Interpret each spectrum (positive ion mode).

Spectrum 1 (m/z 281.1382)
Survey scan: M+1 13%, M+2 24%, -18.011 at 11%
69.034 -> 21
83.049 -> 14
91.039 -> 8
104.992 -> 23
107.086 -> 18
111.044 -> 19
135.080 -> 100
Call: Ion formula C15H21O5+; adduct and structure open. Confidence 1.00. It comes off at 0.8 min. Energy setting: 30.
Structure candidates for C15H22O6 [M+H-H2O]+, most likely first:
- 27% Cc1ccc(C2OC(CO)C(O)C(C(O)CO)O2)cc1C
- 9% Cc1ccc(C2OCC(O)C(C(O)C(O)CO)O2)cc1C
- 7% Cc1ccc(C2OCC(O)C(C(O)C(O)CO)O2)c(C)c1
- 57% something else
Fragment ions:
- 135.080 C9H11O+
- 111.044 C6H7O2+
- 107.086 C8H11+
- 91.039 C3H7O3+
- 83.049 C5H7O+
- 69.034 C4H5O+

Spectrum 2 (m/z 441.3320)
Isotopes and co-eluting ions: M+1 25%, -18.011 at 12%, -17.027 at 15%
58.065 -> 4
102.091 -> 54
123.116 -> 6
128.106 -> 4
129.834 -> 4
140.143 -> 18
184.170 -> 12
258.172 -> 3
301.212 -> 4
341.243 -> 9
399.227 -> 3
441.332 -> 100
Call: Ion formula C24H45N2O5+; adduct and structure open. Class: Piperidines. Confidence 0.99. It comes off at 0.8 min. Energy setting: 30.
Fragment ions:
- 441.332 precursor
- 341.243 C18H33N2O4+
- 301.212 C15H29N2O4+
- 184.170 C11H22NO+
- 140.143 C9H18N+
- 123.116 C9H15+
- 102.091 C5H12NO+
- 58.065 C3H8N+

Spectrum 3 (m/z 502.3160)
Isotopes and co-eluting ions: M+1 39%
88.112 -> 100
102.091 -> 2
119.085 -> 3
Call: The ion is best explained as C29H44NO6+. It comes off at 0.8 min. Energy setting: 30.

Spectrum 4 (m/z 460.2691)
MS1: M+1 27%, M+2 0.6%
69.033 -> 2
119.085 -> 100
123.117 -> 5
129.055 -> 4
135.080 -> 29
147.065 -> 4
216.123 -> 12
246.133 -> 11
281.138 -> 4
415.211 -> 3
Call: Formula only (level 4): ion C26H38NO6+; adduct uncertain. It comes off at 0.9 min. Energy setting: 30.
Fragment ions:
- 246.133 C11H20NO5+
- 216.123 C10H18NO4+
- 135.080 C9H11O+
- 129.055 C6H9O3+
- 123.117 C9H15+
- 119.085 C9H11+

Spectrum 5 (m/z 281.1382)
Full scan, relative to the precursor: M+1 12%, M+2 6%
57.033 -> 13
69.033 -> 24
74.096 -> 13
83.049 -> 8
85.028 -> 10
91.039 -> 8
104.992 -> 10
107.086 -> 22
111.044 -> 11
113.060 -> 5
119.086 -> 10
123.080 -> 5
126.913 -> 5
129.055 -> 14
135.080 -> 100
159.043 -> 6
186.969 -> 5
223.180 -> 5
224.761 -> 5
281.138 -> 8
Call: Ion formula C15H21O5+; adduct and structure open. Confidence 1.00. It comes off at 0.9 min. Energy setting: 30.
Structure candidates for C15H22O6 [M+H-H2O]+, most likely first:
- 27% Cc1ccc(C2OC(CO)C(O)C(C(O)CO)O2)cc1C
- 9% Cc1ccc(C2OCC(O)C(C(O)C(O)CO)O2)cc1C
- 7% Cc1ccc(C2OCC(O)C(C(O)C(O)CO)O2)c(C)c1
- 57% something else
Fragment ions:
- 281.138 precursor
- 135.080 C9H11O+
- 129.055 C6H9O3+
- 123.080 C8H11O+
- 119.086 C9H11+
- 113.060 C6H9O2+
- 111.044 C6H7O2+
- 107.086 C8H11+
- 91.039 C3H7O3+
- 85.028 C4H5O2+
- 83.049 C5H7O+
- 69.033 C4H5O+
- 57.033 C3H5O+

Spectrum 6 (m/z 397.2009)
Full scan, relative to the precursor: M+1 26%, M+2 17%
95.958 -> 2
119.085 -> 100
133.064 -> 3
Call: Ion formula C24H29O5+; adduct and structure open. Confidence 0.91. It comes off at 0.9 min. Energy setting: 30.
Fragment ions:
- 119.085 C9H11+

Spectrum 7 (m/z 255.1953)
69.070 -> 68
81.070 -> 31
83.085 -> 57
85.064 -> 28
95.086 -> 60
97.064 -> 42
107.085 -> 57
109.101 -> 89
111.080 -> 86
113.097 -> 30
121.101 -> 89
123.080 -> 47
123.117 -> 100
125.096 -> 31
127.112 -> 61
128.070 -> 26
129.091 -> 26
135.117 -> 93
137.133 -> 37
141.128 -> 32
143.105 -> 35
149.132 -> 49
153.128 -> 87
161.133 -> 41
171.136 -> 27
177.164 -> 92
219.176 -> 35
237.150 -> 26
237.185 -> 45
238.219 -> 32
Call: Ion C15H27O3+, likely [M+H]+ of C15H26O3; structure open. Confidence 0.94. It comes off at 0.9 min. Energy setting: 30.
Structure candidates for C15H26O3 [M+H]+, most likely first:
- 13% 6-Acetoxydihydrotheaspirane, CC(=O)OC1(C)CCCC(C)(C)C12CCC(C)O2
- 87% something else
Fragment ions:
- 237.185 C15H25O2+
- 177.164 C13H21+
- 161.133 C12H17+
- 153.128 C10H17O+
- 149.132 C11H17+
- 143.105 C8H15O2+
- 137.133 C10H17+
- 135.117 C10H15+
- 129.091 C7H13O2+
- 127.112 C8H15O+
- 125.096 C8H13O+
- 123.117 C9H15+
- 123.080 C8H11O+
- 121.101 C9H13+
- 113.097 C7H13O+
- 111.080 C7H11O+
- 109.101 C8H13+
- 107.085 C8H11+
- 97.064 C6H9O+
- 95.086 C7H11+
- 85.064 C5H9O+
- 83.085 C6H11+
- 81.070 C6H9+
- 69.070 C5H9+

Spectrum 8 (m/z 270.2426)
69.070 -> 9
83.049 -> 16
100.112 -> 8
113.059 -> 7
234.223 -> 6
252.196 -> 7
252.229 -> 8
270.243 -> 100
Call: Ion formula C16H32NO2+; adduct and structure open. Confidence 0.94. It comes off at 0.9 min. Energy setting: 30.
Structure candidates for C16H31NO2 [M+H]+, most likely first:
- 7% 2-(diethylamino)ethyl 2-cyclohexylbutanoate, CCC(C(=O)OCCN(CC)CC)C1CCCCC1
- 3% 10-(4-methylpiperidin-1-yl)decanoic acid, CC1CCN(CCCCCCCCCC(=O)O)CC1
- 90% something else
Fragment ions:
- 270.243 precursor
- 113.059 C6H9O2+
- 100.112 C6H14N+
- 83.049 C5H7O+
- 69.070 C5H9+

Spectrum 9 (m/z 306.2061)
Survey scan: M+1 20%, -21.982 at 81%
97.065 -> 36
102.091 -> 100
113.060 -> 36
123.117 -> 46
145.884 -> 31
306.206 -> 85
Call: Ion formula C18H28NO3+; adduct and structure open. Confidence 0.99. It comes off at 0.9 min. Energy setting: 30.
Fragment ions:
- 306.206 precursor
- 123.117 C9H15+
- 113.060 C6H9O2+
- 102.091 C5H12NO+
- 97.065 C6H9O+

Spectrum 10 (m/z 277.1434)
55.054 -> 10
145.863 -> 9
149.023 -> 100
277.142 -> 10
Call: Ion formula C16H21O4+; adduct and structure open. Class: Benzene and substituted derivatives. Confidence 0.95. It comes off at 0.9 min. Energy setting: 30.
Structure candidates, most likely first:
- 9% Mono(2-ethyl-5-hydroxyhexyl)phthalate, CCC(CCC(C)O)COC(=O)c1ccccc1C(=O)O as [M+H-H2O]+
- 7% CC1(C)CCC(OC(=O)c2ccccc2C(=O)O)CC1 as [M+H]+
- 3% 2-(2,2-dimethylcyclohexyl)oxycarbonylbenzoic acid, CC1(C)CCCCC1OC(=O)c1ccccc1C(=O)O as [M+H]+
- 81% something else
Fragment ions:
- 277.142 precursor
- 149.023 C8H5O3+
- 55.054 C4H7+

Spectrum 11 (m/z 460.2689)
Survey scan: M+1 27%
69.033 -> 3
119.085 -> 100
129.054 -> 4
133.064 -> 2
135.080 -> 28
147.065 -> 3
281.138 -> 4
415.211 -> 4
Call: Formula only (level 4): ion C26H38NO6+; adduct uncertain. It comes off at 1.0 min. Energy setting: 30.
Fragment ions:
- 415.211 C24H31O6+
- 135.080 C9H11O+
- 119.085 C9H11+

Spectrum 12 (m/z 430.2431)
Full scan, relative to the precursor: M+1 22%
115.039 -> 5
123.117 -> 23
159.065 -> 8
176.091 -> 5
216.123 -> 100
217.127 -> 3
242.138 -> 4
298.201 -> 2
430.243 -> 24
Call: Ion formula C21H36NO8+; adduct and structure open. Class: Carboxylic acids and derivatives. Confidence 0.99. It comes off at 1.0 min. Energy setting: 30.
Fragment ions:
- 430.243 precursor
- 216.123 C10H18NO4+
- 176.091 C7H14NO4+
- 159.065 C7H11O4+
- 123.117 C9H15+
- 115.039 C5H7O3+

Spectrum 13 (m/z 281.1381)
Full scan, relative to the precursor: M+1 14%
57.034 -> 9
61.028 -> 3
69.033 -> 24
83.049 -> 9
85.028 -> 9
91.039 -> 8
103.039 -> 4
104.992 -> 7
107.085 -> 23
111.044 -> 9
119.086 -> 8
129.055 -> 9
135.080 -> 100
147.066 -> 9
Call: Ion formula C15H21O5+; adduct and structure open. Confidence 1.00. It comes off at 1.0 min. Energy setting: 30.
Structure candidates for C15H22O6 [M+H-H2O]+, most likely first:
- 27% Cc1ccc(C2OC(CO)C(O)C(C(O)CO)O2)cc1C
- 9% Cc1ccc(C2OCC(O)C(C(O)C(O)CO)O2)cc1C
- 7% Cc1ccc(C2OCC(O)C(C(O)C(O)CO)O2)c(C)c1
- 57% something else
Fragment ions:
- 135.080 C9H11O+
- 129.055 C6H9O3+
- 119.086 C9H11+
- 111.044 C6H7O2+
- 107.085 C8H11+
- 103.039 C4H7O3+
- 91.039 C3H7O3+
- 85.028 C4H5O2+
- 83.049 C5H7O+
- 69.033 C4H5O+
- 57.034 C3H5O+

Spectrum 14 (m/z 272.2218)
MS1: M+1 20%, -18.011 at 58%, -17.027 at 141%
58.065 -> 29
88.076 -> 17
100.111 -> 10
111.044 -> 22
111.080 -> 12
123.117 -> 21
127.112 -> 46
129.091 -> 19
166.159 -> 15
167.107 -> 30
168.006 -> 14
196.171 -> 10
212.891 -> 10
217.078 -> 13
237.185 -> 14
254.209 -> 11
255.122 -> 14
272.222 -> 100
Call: Ion formula C15H30NO3+; adduct and structure open. Confidence 1.00. It comes off at 1.0 min. Energy setting: 30.
Fragment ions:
- 272.222 precursor
- 237.185 C15H25O2+
- 166.159 C11H20N+
- 129.091 C7H13O2+
- 127.112 C8H15O+
- 123.117 C9H15+
- 111.080 C7H11O+
- 111.044 C6H7O2+

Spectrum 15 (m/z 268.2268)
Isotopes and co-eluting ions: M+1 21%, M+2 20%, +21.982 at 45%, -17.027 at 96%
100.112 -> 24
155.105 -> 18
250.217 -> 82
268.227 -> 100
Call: Ion formula C16H30NO2+; adduct and structure open. Confidence 1.00. It comes off at 1.0 min. Energy setting: 30.
Fragment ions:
- 268.227 precursor
- 250.217 C16H28NO+
- 100.112 C6H14N+

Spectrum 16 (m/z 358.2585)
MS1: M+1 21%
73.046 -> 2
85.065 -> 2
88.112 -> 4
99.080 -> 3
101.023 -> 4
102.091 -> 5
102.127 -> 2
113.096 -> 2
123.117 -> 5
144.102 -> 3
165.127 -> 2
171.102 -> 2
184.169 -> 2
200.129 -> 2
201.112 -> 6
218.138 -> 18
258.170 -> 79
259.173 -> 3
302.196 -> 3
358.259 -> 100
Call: Ion C19H36NO5+, likely [M+H]+ of C19H35NO5; structure open. Confidence 0.93. It comes off at 1.0 min. Energy setting: 30.
Structure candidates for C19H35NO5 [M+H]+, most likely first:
- 16% CCC(CC)(C(=O)OC)C(=O)OCCN1C(C)(C)CC(O)CC1(C)C
- 13% CCCCOC(=O)CCC(=O)OCCN1C(C)(C)CC(O)CC1(C)C (in silico)
- 71% something else
Fragment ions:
- 358.259 precursor
- 258.170 C13H24NO4+
- 218.138 C10H20NO4+
- 201.112 C10H17O4+
- 123.117 C9H15+
- 102.091 C5H12NO+
- 101.023 C4H5O3+
- 88.112 C5H14N+

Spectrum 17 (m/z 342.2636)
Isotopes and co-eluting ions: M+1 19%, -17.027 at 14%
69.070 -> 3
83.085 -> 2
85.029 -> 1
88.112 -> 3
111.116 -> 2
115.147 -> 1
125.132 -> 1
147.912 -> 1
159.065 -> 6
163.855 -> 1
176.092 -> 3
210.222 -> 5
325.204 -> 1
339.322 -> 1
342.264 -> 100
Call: Ion formula C19H36NO4+; adduct and structure open. Confidence 0.97. It comes off at 1.0 min. Energy setting: 30.
Fragment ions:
- 342.264 precursor
- 210.222 C14H28N+
- 176.092 C7H14NO4+
- 159.065 C7H11O4+
- 125.132 C9H17+
- 111.116 C8H15+
- 88.112 C5H14N+
- 85.029 C4H5O2+
- 83.085 C6H11+
- 69.070 C5H9+

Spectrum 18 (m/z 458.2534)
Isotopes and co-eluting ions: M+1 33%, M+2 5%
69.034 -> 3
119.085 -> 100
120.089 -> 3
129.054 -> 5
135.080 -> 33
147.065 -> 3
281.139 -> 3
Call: Level 4: C26H36NO6+. It comes off at 1.0 min. Energy setting: 30.
Fragment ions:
- 135.080 C9H11O+
- 129.054 C6H9O3+
- 119.085 C9H11+

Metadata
Sample origin: Caenorhabditis elegans
Instrument: Thermo Orbitrap ID-X Tribrid
Genotype: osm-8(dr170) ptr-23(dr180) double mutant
Material: whole worms (day 1 adults)
Medium: NGM plates with OP50, 51 mM NaCl
Method: positive mode lipidomics, C18
Time: day 1 adult
This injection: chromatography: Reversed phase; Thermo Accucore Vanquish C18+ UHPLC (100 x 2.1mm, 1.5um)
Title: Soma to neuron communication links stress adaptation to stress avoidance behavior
